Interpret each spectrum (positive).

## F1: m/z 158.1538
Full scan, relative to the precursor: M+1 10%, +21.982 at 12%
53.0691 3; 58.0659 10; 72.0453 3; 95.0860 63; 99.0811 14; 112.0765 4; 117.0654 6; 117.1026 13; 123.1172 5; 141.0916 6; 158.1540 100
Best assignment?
Composition C9H20NO+; not identified further. Confidence 0.92. RT = 27.6 min Energy setting: 35.
Annotated peaks: 58.0659 C3H8N+ | 72.0453 C3H6NO+ (loss of C6H14) | 95.0860 C7H11+ (loss of C2H9NO) | 99.0811 C6H11O+ (loss of C3H9N) | 123.1172 C9H15+ (loss of H2O + NH3) | 158.1540 C9H20NO+ precursor

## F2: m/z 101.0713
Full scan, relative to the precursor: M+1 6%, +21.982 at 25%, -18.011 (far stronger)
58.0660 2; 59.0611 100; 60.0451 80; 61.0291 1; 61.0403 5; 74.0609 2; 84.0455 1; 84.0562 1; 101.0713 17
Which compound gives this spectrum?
Composition C4H9N2O+; not identified further. Confidence 1.00. RT = 27.5 min Energy setting: 35.
Annotated peaks: 59.0611 C2H7N2+ (loss of C2H2O) | 60.0451 C2H6NO+ (loss of C2H3N) | 101.0713 C4H9N2O+ precursor

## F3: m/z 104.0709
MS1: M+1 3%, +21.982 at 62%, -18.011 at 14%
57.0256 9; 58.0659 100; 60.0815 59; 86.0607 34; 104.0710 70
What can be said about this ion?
Composition C4H10NO2+; not identified further. Confidence 0.99. RT = 27.5 min Energy setting: 35.
Annotated peaks: 58.0659 C3H8N+ (loss of CH2O2) | 60.0815 C3H10N+ (loss of CO2) | 86.0607 C4H8NO+ (loss of H2O) | 104.0710 C4H10NO2+ precursor

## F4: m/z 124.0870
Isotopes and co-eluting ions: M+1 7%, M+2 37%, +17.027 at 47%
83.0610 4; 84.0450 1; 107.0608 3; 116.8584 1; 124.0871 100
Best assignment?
Composition C6H10N3+; not identified further. Class: Diazines. Confidence 1.00. RT = 27.7 min Energy setting: 35.
Annotated peaks: 83.0610 C4H7N2+ (loss of C2H3N) | 107.0608 C6H7N2+ (loss of NH3) | 124.0871 C6H10N3+ precursor

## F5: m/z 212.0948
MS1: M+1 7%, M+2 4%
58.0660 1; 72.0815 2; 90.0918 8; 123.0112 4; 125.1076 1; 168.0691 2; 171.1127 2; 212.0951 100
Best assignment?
Composition C7H18NO4S+; not identified further. Class: Organic sulfonic acids and derivatives. Confidence 1.00. RT = 27.6 min Energy setting: 35.
Chance of each structure for C7H17NO4S [M+H]+: C[N+](C)(CCO)CCCS(=O)(=O)[O-] 30% | other 70%
Annotated peaks: 58.0660 C3H8N+ | 72.0815 C4H10N+ | 90.0918 C4H12NO+ | 123.0112 C3H7O3S+ (loss of C4H11NO) | 168.0691 C5H14NO3S+ (loss of C2H4O) | 212.0951 C7H18NO4S+ precursor

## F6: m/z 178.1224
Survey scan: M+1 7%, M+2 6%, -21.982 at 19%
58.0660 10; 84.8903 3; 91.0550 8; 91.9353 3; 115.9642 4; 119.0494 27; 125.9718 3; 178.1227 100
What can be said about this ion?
Composition C11H16NO+; not identified further. Confidence 1.00. RT = 27.4 min Energy setting: 35.
Chance of each structure for C11H16NO [M]+: (3-formylphenyl)methyl-trimethylazanium, C[N+](C)(C)Cc1cccc(C=O)c1 17% | (2-formylphenyl)methyl-trimethylazanium, C[N+](C)(C)Cc1ccccc1C=O 17% | trimethyl(phenacyl)azanium, C[N+](C)(C)CC(=O)c1ccccc1 16% | (4-formylphenyl)methyl-trimethylazanium, C[N+](C)(C)Cc1ccc(C=O)cc1 4% | other 46%
Annotated peaks: 58.0660 C3H8N+ | 91.0550 C7H7+ (loss of C4H9NO) | 119.0494 C8H7O+ (loss of C3H9N) | 178.1227 C11H16NO+ precursor

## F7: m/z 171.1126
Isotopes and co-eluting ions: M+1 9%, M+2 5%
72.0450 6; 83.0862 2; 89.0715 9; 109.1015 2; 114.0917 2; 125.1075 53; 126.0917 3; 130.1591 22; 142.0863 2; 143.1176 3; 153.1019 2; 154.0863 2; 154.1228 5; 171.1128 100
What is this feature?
Composition C8H15N2O2+; not identified further. Confidence 0.99. RT = 27.7 min Energy setting: 35.
Chance of each structure for C8H14N2O2 [M+H]+: 2-methyl-5-propan-2-yl-2,5-dihydropyrazine-3,6-diol, CC1N=C(O)C(C(C)C)N=C1O 8% | 1,5-diazecane-2,6-dione, O=C1CCCCNC(=O)CCN1 5% | other 87%
Annotated peaks: 72.0450 C3H6NO+ (loss of C5H9NO) | 89.0715 C3H9N2O+ (loss of C5H6O) | 114.0917 C6H12NO+ (loss of C2H3NO) | 125.1075 C7H13N2+ (loss of CH2O2) | 126.0917 C7H12NO+ (loss of CH3NO) | 143.1176 C7H15N2O+ (loss of CO) | 171.1128 C8H15N2O2+ precursor

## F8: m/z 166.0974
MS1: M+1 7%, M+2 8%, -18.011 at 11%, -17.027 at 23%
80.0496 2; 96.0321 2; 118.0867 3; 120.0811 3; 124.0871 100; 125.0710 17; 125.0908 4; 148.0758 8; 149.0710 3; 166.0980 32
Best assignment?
Ion C8H12N3O+, likely [M+H]+ of C8H11N3O; structure open. Class: Organonitrogen compounds. Confidence 0.98. RT = 27.7 min Energy setting: 35.
Chance of each structure for C8H11N3O [M+H]+: N-(4,6-dimethylpyrimidin-2-yl)acetamide, CC(=O)Nc1nc(C)cc(C)n1 5% | N-(2,5-dimethylpyrimidin-4-yl)acetamide, CC(=O)Nc1nc(C)ncc1C (in silico) 5% | other 90%
Annotated peaks: 124.0871 C6H10N3+ (loss of C2H2O) | 125.0710 C6H9N2O+ (loss of C2H3N) | 166.0980 C8H12N3O+ precursor

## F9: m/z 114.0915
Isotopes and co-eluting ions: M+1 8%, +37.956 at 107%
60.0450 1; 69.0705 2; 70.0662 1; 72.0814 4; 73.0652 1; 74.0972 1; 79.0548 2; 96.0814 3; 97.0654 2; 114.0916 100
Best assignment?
Composition C6H12NO+; not identified further. Confidence 1.00. RT = 27.7 min Energy setting: 35.
Annotated peaks: 60.0450 C2H6NO+ (loss of C4H6) | 69.0705 C5H9+ (loss of CH3NO) | 70.0662 C4H8N+ (loss of C2H4O) | 72.0814 C4H10N+ (loss of C2H2O) | 73.0652 C4H9O+ (loss of C2H3N) | 79.0548 C6H7+ (loss of H2O + NH3) | 96.0814 C6H10N+ (loss of H2O) | 97.0654 C6H9O+ (loss of NH3) | 114.0916 C6H12NO+ precursor

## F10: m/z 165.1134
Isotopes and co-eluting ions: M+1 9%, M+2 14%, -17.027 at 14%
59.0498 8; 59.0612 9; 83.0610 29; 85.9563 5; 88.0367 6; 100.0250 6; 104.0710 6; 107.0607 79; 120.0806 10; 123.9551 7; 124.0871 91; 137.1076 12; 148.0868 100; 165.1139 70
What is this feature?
Composition C8H13N4+; not identified further. Confidence 1.00. RT = 27.6 min Energy setting: 35.
Annotated peaks: 59.0612 C2H7N2+ | 83.0610 C4H7N2+ (loss of C4H6N2) | 107.0607 C6H7N2+ (loss of C2H6N2) | 124.0871 C6H10N3+ (loss of C2H3N) | 148.0868 C8H10N3+ (loss of NH3) | 165.1139 C8H13N4+ precursor

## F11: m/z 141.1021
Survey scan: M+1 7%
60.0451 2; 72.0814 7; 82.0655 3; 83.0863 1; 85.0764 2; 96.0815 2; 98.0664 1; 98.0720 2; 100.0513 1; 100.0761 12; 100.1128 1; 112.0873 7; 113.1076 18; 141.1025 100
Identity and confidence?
Composition C7H13N2O+; not identified further. Confidence 0.99. RT = 27.4 min Energy setting: 35.
Annotated peaks: 60.0451 C2H6NO+ (loss of C5H7N) | 72.0814 C4H10N+ (loss of C3H3NO) | 82.0655 C5H8N+ (loss of C2H5NO) | 85.0764 C4H9N2+ (loss of C3H4O) | 96.0815 C6H10N+ (loss of CH3NO) | 100.0761 C5H10NO+ (loss of C2H3N) | 113.1076 C6H13N2+ (loss of CO) | 141.1025 C7H13N2O+ precursor

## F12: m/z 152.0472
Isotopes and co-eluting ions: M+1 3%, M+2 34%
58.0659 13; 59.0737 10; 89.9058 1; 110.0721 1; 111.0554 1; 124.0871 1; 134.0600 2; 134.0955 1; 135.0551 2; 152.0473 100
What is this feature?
Composition C6H11KNO+; not identified further. This ion alone may not settle the call. Confidence 0.94. RT = 27.4 min Energy setting: 35.
Annotated peaks: 58.0659 C3H8N+ (loss of C3H3KO) | 152.0473 C6H11KNO+ precursor

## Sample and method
Sample: blank or medium control
Repository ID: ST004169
